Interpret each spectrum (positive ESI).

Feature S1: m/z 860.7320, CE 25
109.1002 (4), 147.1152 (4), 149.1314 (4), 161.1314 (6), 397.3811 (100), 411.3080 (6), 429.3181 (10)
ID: CCCCCCCCCCCCCCCCCC(=O)OCC1OC(OC2CCC3(C)C(=CCC4C3CCC3(C)C(C(C)CCC(CC)C(C)C)CCC43)C2)C(O)C(O)C1O or a close isomer (C53H94O7, [M+NH4]+). Retention time: 1474 s.
Fragment ions: 429.3181 = C24H45O6+ | 411.3080 = C24H43O5+ | 397.3811 = C29H49+ | 161.1314 = C12H17+ | 149.1314 = C11H17+ | 147.1152 = C11H15+ | 109.1002 = C8H13+
Possible structures for C53H94O7 [M+NH4]+ (probability): 0.16 CCCCCCCCCCCCCCCCCC(=O)OCC1OC(OC2CCC3(C)C(=CCC4C3CCC3(C)C(C(C)CCC(CC)C(C)C)CCC43)C2)C(O)C(O)C1O | 0.03 CCCCCCCCCCCCCCCCCC(=O)OC1C(CO)OC(OC2CCC3(C)C(=CCC4C3CCC3(C)C(C(C)CCC(CC)C(C)C)CCC43)C2)C(O)C1O (in silico) | 0.81 something else

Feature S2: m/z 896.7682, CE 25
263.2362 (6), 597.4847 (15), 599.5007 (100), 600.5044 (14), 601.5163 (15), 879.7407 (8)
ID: Level 3: TG 54:6 | C57H98O6 | [M+NH4]+. Retention time: 1599 s.
Fragment ions: 879.7407 = C57H99O6+ | 601.5163 = C39H69O4+ | 599.5007 = C39H67O4+ | 597.4847 = C39H65O4+ | 263.2362 = C18H31O+

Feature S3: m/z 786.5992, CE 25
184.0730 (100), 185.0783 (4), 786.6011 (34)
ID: Lipid: PC 36:2 (C44H84NO8P, [M+H]+). Retention time: 1111 s.
Fragment ions: 786.6011 = precursor | 184.0730 = C5H15NO4P+

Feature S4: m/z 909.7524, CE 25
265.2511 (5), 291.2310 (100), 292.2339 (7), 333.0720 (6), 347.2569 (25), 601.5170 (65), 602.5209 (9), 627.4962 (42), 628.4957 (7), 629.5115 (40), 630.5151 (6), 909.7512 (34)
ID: C58H101O7+; most likely C58H100O7 as [M+H]+. No structure assigned. Likely class: Glycerolipids. Retention time: 1606 s.
Fragment ions: 909.7512 = precursor | 629.5115 = C40H69O5+ | 627.4962 = C40H67O5+ | 601.5170 = C39H69O4+ | 347.2569 = C22H35O3+ | 291.2310 = C19H31O2+ | 265.2511 = C18H33O+
Possible structures for C58H100O7 [M+H]+ (probability): 0.17 CCCCCC=CCC=CCCCCCCCC(=O)OC(COC(=O)CCCCCCCC=CCCCCCCCC)COC(=O)CCCCCCCCc1oc(CCCCC)cc1C (in silico) | 0.83 something else

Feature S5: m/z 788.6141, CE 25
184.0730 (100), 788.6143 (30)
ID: Fragments are those of a phosphatidylcholine. Mass fits PC 36:1, C44H86NO8P, as [M+H]+. Only the total of carbons and double bonds is known. Retention time: 1172 s.
Fragment ions: 788.6143 = precursor | 184.0730 = C5H15NO4P+

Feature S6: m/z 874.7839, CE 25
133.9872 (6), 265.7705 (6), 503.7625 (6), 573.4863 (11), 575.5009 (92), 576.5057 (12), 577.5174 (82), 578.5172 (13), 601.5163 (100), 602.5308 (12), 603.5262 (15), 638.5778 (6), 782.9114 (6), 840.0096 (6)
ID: triacylglycerol; TG 52:3; C55H100O6; [M+NH4]+. Retention time: 1653 s.
Fragment ions: 602.5308 = C35H72NO6+ | 601.5163 = C39H69O4+ | 577.5174 = C37H69O4+ | 575.5009 = C37H67O4+ | 573.4863 = C37H65O4+

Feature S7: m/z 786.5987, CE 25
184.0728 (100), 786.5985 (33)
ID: Fragments are those of a phosphatidylcholine. Mass fits PC 36:2, C44H84NO8P, as [M+H]+. Retention time: 1131 s.
Fragment ions: 786.5985 = precursor | 184.0728 = C5H15NO4P+

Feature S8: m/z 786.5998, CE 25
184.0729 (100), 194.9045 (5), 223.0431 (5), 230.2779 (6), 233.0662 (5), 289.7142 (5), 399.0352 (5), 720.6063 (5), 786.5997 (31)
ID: phosphatidylcholine; PC 36:2; C44H84NO8P; [M+H]+. Sum composition; the individual chains are not resolved. Retention time: 1136 s.
Fragment ions: 786.5997 = precursor | 184.0729 = C5H15NO4P+

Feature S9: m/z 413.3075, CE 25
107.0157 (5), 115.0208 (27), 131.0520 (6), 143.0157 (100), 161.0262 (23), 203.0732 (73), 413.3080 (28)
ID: The ion is best explained as C24H45O3S+. Retention time: 1584 s.
Fragment ions: 413.3080 = precursor | 203.0732 = C9H15O3S+ | 161.0262 = C6H9O3S+ | 143.0157 = C6H7O2S+ | 131.0520 = C6H11OS+ | 115.0208 = C5H7OS+ | 107.0157 = C3H7O2S+

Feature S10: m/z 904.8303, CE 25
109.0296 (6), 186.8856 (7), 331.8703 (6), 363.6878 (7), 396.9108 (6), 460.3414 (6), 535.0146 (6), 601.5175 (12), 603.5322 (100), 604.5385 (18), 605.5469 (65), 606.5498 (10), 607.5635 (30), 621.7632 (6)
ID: triacylglycerol; TG 54:2; C57H106O6; [M+NH4]+. Retention time: 1700 s.
Fragment ions: 607.5635 = C39H75O4+ | 605.5469 = C39H73O4+ | 603.5322 = C39H71O4+

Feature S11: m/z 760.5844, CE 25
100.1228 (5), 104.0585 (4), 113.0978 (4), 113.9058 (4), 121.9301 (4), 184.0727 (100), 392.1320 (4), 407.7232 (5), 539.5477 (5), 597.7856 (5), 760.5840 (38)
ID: Lipid: PC 34:1 (C42H82NO8P, [M+H]+). Only the total of carbons and double bonds is known. Retention time: 1096 s.
Fragment ions: 760.5840 = precursor | 184.0727 = C5H15NO4P+

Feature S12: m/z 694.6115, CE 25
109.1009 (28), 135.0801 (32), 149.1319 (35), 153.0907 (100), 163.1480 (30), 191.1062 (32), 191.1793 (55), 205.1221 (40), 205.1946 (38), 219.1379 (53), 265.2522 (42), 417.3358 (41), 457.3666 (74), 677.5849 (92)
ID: C46H80NO3+; most likely C46H76O3 as [M+NH4]+. No structure assigned. Retention time: 1582 s.
Fragment ions: 677.5849 = C46H77O3+ | 457.3666 = C30H49O3+ | 265.2522 = C18H33O+ | 205.1946 = C15H25+ | 205.1221 = C13H17O2+ | 191.1793 = C14H23+ | 191.1062 = C12H15O2+ | 163.1480 = C12H19+ | 153.0907 = C9H13O2+ | 149.1319 = C11H17+ | 135.0801 = C9H11O+ | 109.1009 = C8H13+
Possible structures for C46H76O3 [M+NH4]+ (probability): 0.11 CCCCCCCCCCCCCCCCCC(=O)Oc1cc2c(c(C)c1C)OC(C)(CCC=C(C)CCC=C(C)CCC=C(C)C)CC2 (in silico) | 0.89 something else

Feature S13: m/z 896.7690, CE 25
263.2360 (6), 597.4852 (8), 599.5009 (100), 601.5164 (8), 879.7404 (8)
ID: Lipid: TG 54:6 (C57H98O6, [M+NH4]+). Only the total of carbons and double bonds is known. Retention time: 1594 s.
Fragment ions: 879.7404 = C57H99O6+ | 601.5164 = C39H69O4+ | 599.5009 = C39H67O4+ | 597.4852 = C39H65O4+ | 263.2360 = C18H31O+

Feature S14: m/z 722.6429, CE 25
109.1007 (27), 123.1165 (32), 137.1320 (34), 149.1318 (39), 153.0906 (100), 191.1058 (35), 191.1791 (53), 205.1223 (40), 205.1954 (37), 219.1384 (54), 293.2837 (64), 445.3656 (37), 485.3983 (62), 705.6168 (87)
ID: C48H84NO3+; most likely C48H80O3 as [M+NH4]+. No structure assigned. Retention time: 1628 s.
Fragment ions: 445.3656 = C29H49O3+ | 205.1223 = C13H17O2+ | 191.1791 = C14H23+ | 191.1058 = C12H15O2+ | 153.0906 = C9H13O2+ | 149.1318 = C11H17+ | 137.1320 = C10H17+ | 123.1165 = C9H15+ | 109.1007 = C8H13+

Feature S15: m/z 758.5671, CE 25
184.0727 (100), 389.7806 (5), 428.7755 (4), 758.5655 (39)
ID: Fragments are those of a phosphatidylcholine. Mass fits PC 34:2, C42H80NO8P, as [M+H]+. Retention time: 1047 s.
Fragment ions: 758.5655 = precursor | 184.0727 = C5H15NO4P+

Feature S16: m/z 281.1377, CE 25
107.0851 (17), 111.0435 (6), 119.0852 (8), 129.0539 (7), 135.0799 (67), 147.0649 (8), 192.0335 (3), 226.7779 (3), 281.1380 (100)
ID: Ion formula C15H21O5+; adduct and structure open. Retention time: 170 s.
Fragment ions: 281.1380 = precursor | 147.0649 = C6H11O4+ | 135.0799 = C9H11O+ | 129.0539 = C6H9O3+ | 119.0852 = C9H11+ | 111.0435 = C6H7O2+ | 107.0851 = C8H11+
Possible structures for C15H22O6 [M+H-H2O]+ (probability): 0.10 Cc1ccc(C2OC(CO)C(O)C(C(O)CO)O2)cc1C | 0.05 Cc1ccc(C2OCC(O)C(C(O)C(O)CO)O2)cc1C | 0.85 something else

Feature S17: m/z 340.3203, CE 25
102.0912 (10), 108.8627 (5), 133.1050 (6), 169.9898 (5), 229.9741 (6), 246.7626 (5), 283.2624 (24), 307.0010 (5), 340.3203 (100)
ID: Ion formula C21H42NO2+; adduct and structure open. Retention time: 781 s.
Fragment ions: 340.3203 = precursor | 283.2624 = C18H35O2+ | 102.0912 = C5H12NO+

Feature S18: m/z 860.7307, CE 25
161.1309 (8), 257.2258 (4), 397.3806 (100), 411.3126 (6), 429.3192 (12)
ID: CCCCCCCCCCCCCCCCCC(=O)OCC1OC(OC2CCC3(C)C(=CCC4C3CCC3(C)C(C(C)CCC(CC)C(C)C)CCC43)C2)C(O)C(O)C1O or a close isomer (C53H94O7, [M+NH4]+). Likely class: Steroids and steroid derivatives. Retention time: 1467 s.
Fragment ions: 429.3192 = C24H45O6+ | 397.3806 = C29H49+ | 257.2258 = C19H29+ | 161.1309 = C12H17+
Possible structures for C53H94O7 [M+NH4]+ (probability): 0.17 CCCCCCCCCCCCCCCCCC(=O)OCC1OC(OC2CCC3(C)C(=CCC4C3CCC3(C)C(C(C)CCC(CC)C(C)C)CCC43)C2)C(O)C(O)C1O | 0.03 CCCCCCCCCCCCCCCCCC(=O)OC1C(CO)OC(OC2CCC3(C)C(=CCC4C3CCC3(C)C(C(C)CCC(CC)C(C)C)CCC43)C2)C(O)C1O (in silico) | 0.80 something else

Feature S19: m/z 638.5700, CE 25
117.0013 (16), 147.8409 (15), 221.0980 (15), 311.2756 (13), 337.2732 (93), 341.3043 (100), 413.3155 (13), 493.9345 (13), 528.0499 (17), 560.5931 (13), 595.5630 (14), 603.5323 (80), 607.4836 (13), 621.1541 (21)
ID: [M+NH4]+ of DG 18:0_18:2, C39H72O5 (rule-based lipid annotation). Retention time: 1314 s.
Fragment ions: 603.5323 = C39H71O4+ | 595.5630 = C38H75O4+ | 341.3043 = C21H41O3+

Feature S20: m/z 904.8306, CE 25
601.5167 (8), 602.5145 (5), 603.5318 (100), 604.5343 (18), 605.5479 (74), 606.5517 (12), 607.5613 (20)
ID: triacylglycerol; TG 54:2; C57H106O6; [M+NH4]+. Retention time: 1695 s.
Fragment ions: 607.5613 = C39H75O4+ | 605.5479 = C39H73O4+ | 603.5318 = C39H71O4+

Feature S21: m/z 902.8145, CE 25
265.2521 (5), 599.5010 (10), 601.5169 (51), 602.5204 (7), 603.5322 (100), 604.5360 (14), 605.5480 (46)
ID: Level 3: TG 54:3 | C57H104O6 | [M+NH4]+. Only the total of carbons and double bonds is known. Retention time: 1669 s.
Fragment ions: 605.5480 = C39H73O4+ | 603.5322 = C39H71O4+ | 601.5169 = C39H69O4+ | 265.2521 = C18H33O+

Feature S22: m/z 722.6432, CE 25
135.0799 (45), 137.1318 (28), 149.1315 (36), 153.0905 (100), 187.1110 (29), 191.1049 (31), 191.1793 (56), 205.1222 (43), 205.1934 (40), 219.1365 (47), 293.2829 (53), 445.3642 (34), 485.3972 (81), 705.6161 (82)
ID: C48H84NO3+; most likely C48H80O3 as [M+NH4]+. No structure assigned. Retention time: 1632 s.
Fragment ions: 705.6161 = C48H81O3+ | 485.3972 = C32H53O3+ | 445.3642 = C29H49O3+ | 293.2829 = C20H37O+ | 219.1365 = C14H19O2+ | 205.1934 = C15H25+ | 205.1222 = C13H17O2+ | 191.1793 = C14H23+ | 191.1049 = C12H15O2+ | 187.1110 = C13H15O+ | 153.0905 = C9H13O2+ | 149.1315 = C11H17+ | 137.1318 = C10H17+ | 135.0799 = C9H11O+

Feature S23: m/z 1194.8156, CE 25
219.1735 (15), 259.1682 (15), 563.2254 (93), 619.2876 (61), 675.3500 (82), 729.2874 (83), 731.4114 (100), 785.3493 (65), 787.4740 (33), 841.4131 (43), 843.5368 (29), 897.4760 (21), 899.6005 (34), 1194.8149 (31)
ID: Best structure, with high confidence: Antioxidant 1010, CC(C)(C)c1cc(CCC(=O)OCC(COC(=O)CCc2cc(C(C)(C)C)c(O)c(C(C)(C)C)c2)(COC(=O)CCc2cc(C(C)(C)C)c(O)c(C(C)(C)C)c2)COC(=O)CCc2cc(C(C)(C)C)c(O)c(C(C)(C)C)c2)cc(C(C)(C)C)c1O (C73H108O12, [M+NH4]+). Retention time: 1115 s.
Fragment ions: 1194.8149 = precursor | 899.6005 = C56H83O9+ | 897.4760 = C53H69O12+ | 843.5368 = C52H75O9+ | 841.4131 = C49H61O12+ | 787.4740 = C48H67O9+ | 785.3493 = C45H53O12+ | 731.4114 = C44H59O9+ | 729.2874 = C41H45O12+ | 675.3500 = C40H51O9+ | 259.1682 = C17H23O2+ | 219.1735 = C15H23O+

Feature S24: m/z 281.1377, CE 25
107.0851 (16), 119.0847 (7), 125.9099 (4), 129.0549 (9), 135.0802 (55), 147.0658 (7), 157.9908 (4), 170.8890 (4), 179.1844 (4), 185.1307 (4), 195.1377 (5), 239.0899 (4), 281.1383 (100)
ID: Ion formula C15H21O5+; adduct and structure open. Retention time: 165 s.
Fragment ions: 281.1383 = precursor | 239.0899 = C12H15O5+ | 195.1377 = C12H19O2+ | 185.1307 = C14H17+ | 135.0802 = C9H11O+ | 129.0549 = C6H9O3+ | 119.0847 = C9H11+ | 107.0851 = C8H11+
Possible structures for C15H22O6 [M+H-H2O]+ (probability): 0.10 Cc1ccc(C2OC(CO)C(O)C(C(O)CO)O2)cc1C | 0.05 Cc1ccc(C2OCC(O)C(C(O)C(O)CO)O2)cc1C | 0.85 something else

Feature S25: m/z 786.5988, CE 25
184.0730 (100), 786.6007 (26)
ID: [M+H]+ of PC 36:2, C44H84NO8P (rule-based lipid annotation). Retention time: 1108 s.
Fragment ions: 786.6007 = precursor | 184.0730 = C5H15NO4P+

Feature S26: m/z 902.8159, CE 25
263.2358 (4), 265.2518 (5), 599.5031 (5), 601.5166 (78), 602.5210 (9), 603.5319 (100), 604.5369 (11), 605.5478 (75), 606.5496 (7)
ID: triacylglycerol; TG 54:3; C57H104O6; [M+NH4]+. Sum composition; the individual chains are not resolved. Retention time: 1675 s.
Fragment ions: 605.5478 = C39H73O4+ | 603.5319 = C39H71O4+ | 601.5166 = C39H69O4+ | 265.2518 = C18H33O+ | 263.2358 = C18H31O+

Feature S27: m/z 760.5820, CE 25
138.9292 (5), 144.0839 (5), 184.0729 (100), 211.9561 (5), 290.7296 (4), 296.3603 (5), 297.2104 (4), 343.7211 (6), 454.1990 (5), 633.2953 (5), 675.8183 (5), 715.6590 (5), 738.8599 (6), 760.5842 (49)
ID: Fragments are those of a phosphatidylcholine. Mass fits PC 34:1, C42H82NO8P, as [M+H]+. Sum composition; the individual chains are not resolved. Retention time: 1102 s.
Fragment ions: 760.5842 = precursor | 184.0729 = C5H15NO4P+

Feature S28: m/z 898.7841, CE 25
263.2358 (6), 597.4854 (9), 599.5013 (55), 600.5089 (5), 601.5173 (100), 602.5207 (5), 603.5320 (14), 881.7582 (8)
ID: Level 3: TG 54:5 | C57H100O6 | [M+NH4]+. Only the total of carbons and double bonds is known. Retention time: 1626 s.
Fragment ions: 603.5320 = C39H71O4+ | 601.5173 = C39H69O4+ | 599.5013 = C39H67O4+ | 597.4854 = C39H65O4+ | 263.2358 = C18H31O+

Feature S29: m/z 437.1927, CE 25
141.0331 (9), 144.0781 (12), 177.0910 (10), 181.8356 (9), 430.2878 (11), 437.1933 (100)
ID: Ion formula C24H30NaO6+; adduct and structure open. This ion alone may not settle the call. Retention time: 219 s.
Fragment ions: 437.1933 = precursor | 177.0910 = C11H13O2+

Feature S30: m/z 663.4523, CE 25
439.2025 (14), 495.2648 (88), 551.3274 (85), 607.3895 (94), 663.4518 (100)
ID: Tris(2,4-di-tert-butylphenyl)phosphate, C42H63O4P, [M+H]+, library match (level 2). SMILES CC(C)(C)c1ccc(OP(=O)(Oc2ccc(C(C)(C)C)cc2C(C)(C)C)Oc2ccc(C(C)(C)C)cc2C(C)(C)C)c(C(C)(C)C)c1. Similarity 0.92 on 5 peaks. Retention time: 1194 s.
Fragment ions: 663.4518 = precursor | 607.3895 = C38H56O4P+ | 551.3274 = C34H48O4P+ | 495.2648 = C30H40O4P+

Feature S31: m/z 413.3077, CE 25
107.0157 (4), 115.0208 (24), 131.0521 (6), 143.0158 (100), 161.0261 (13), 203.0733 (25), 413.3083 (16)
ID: Ion formula probably C24H45O3S+. May be an in-source fragment. Retention time: 1580 s.
Fragment ions: 413.3083 = precursor | 203.0733 = C9H15O3S+ | 161.0261 = C6H9O3S+ | 143.0158 = C6H7O2S+ | 131.0521 = C6H11OS+ | 115.0208 = C5H7OS+ | 107.0157 = C3H7O2S+

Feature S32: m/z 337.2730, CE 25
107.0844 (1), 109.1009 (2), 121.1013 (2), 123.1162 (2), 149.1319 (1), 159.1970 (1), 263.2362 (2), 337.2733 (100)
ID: Ion formula C21H37O3+; adduct and structure open. Retention time: 1309 s.
Fragment ions: 337.2733 = precursor | 263.2362 = C18H31O+ | 149.1319 = C11H17+ | 123.1162 = C9H15+ | 121.1013 = C9H13+ | 109.1009 = C8H13+ | 107.0844 = C8H11+

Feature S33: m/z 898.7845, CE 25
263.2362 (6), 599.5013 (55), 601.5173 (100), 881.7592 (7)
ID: Lipid: TG 54:5 (C57H100O6, [M+NH4]+). Sum composition; the individual chains are not resolved. Retention time: 1618 s.
Fragment ions: 601.5173 = C39H69O4+ | 599.5013 = C39H67O4+ | 263.2362 = C18H31O+

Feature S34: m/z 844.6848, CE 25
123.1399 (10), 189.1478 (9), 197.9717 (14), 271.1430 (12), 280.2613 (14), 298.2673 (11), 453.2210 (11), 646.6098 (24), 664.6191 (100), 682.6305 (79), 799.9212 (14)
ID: C48H94NO10+; most likely C48H93NO10 as [M+H]+. No structure assigned. Retention time: 1268 s.
Fragment ions: 682.6305 = C42H84NO5+ | 664.6191 = C42H82NO4+ | 646.6098 = C42H80NO3+ | 280.2613 = C18H34NO+ | 189.1478 = C10H21O3+

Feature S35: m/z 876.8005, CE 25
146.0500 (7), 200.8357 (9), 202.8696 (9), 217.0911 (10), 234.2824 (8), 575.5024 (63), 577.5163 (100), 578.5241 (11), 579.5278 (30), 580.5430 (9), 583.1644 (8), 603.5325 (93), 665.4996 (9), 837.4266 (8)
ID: [M+NH4]+ of TG 52:2, C55H102O6 (rule-based lipid annotation). Retention time: 1677 s.
Fragment ions: 603.5325 = C39H71O4+ | 577.5163 = C37H69O4+

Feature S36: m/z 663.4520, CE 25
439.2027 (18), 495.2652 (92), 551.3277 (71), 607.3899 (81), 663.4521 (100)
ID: Putatively Tris(2,4-di-tert-butylphenyl)phosphate (C42H63O4P, [M+H]+): CC(C)(C)c1ccc(OP(=O)(Oc2ccc(C(C)(C)C)cc2C(C)(C)C)Oc2ccc(C(C)(C)C)cc2C(C)(C)C)c(C(C)(C)C)c1. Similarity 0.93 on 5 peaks. Retention time: 1197 s.
Fragment ions: 663.4521 = precursor | 607.3899 = C38H56O4P+

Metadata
Sample origin: Hevea spruceana
MS platform: Thermo LTQ XL
Method: positive mode, reversed phase C18
Material: latex
Run details: species: H. spruceana; sample source: Latex; chromatography: Reversed phase; CERI L-column3 C18 Metal-Free column (100 x 2mm, 2µm)
Data set: Comprehensive lipidomic analysis of six Hevea species and varieties related to latex biosynthesis
